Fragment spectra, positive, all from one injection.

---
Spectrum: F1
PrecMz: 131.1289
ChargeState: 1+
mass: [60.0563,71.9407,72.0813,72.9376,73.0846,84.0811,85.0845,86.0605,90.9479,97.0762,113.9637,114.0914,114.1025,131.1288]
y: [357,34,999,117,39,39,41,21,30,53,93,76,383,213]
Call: Agmatine, C5H14N4, [M+H]+, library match (level 2). SMILES N=C(N)NCCCCN. (Organonitrogen compounds). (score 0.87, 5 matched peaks). Elutes at 1.3 min.
Annotated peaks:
  m/z 72.0813 C4H10N+ (*CCCCN)
  m/z 114.1025 C5H12N3+
  m/z 131.1288 C5H15N4+ (precursor)

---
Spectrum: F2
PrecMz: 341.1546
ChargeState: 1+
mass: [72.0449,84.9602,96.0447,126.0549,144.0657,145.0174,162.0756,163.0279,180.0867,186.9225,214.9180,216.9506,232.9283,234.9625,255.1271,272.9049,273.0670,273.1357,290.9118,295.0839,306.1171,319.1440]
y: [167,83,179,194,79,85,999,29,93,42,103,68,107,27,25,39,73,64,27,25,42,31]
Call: C12H25N2O9+; most likely C12H24N2O9 as [M+H]+. No structure assigned. Elutes at 1.1 min.
Annotated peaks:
  m/z 72.0449 C3H6NO+
  m/z 96.0447 C5H6NO+
  m/z 126.0549 C6H8NO2+
  m/z 144.0657 C6H10NO3+
  m/z 162.0756 C6H12NO4+
  m/z 180.0867 C6H14NO5+
  m/z 306.1171 C12H20NO8+
Ranked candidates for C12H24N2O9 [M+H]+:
  Glycan Chitobiose, NC1C(OC2C(CO)OC(O)C(N)C2O)OC(CO)C(O)C1O (13%)
  lactosediamine, NC(C=O)C(O)C(OC1OC(CO)C(O)C(O)C1N)C(O)CO (11%)
  beta-GlcpN-(1->3)-GlcpN, NC1C(OC2C(N)C(O)OC(CO)C2O)OC(CO)C(O)C1O (8%)
  something else (68%)

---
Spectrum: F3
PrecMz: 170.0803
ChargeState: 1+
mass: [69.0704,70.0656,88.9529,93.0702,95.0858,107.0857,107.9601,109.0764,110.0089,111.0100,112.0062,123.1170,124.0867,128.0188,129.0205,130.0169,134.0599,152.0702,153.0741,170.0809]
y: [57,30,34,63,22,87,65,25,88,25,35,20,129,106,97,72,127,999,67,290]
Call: C8H12NO3+; most likely C8H11NO3 as [M+H]+. No structure assigned. Elutes at 1.4 min.
Annotated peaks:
  m/z 69.0704 C5H9+
  m/z 93.0702 C7H9+
  m/z 134.0599 C8H8NO+
  m/z 152.0702 C8H10NO2+
  m/z 170.0809 C8H12NO3+ (precursor)
Ranked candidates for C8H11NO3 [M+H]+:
  pyridoxine, Cc1ncc(CO)c(CO)c1O (29%)
  something else (71%)

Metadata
The study covers: Bacteria, Fungi
MS platform: Q Exactive Plus
Setting: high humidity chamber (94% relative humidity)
Material: building material coupon swab
Study: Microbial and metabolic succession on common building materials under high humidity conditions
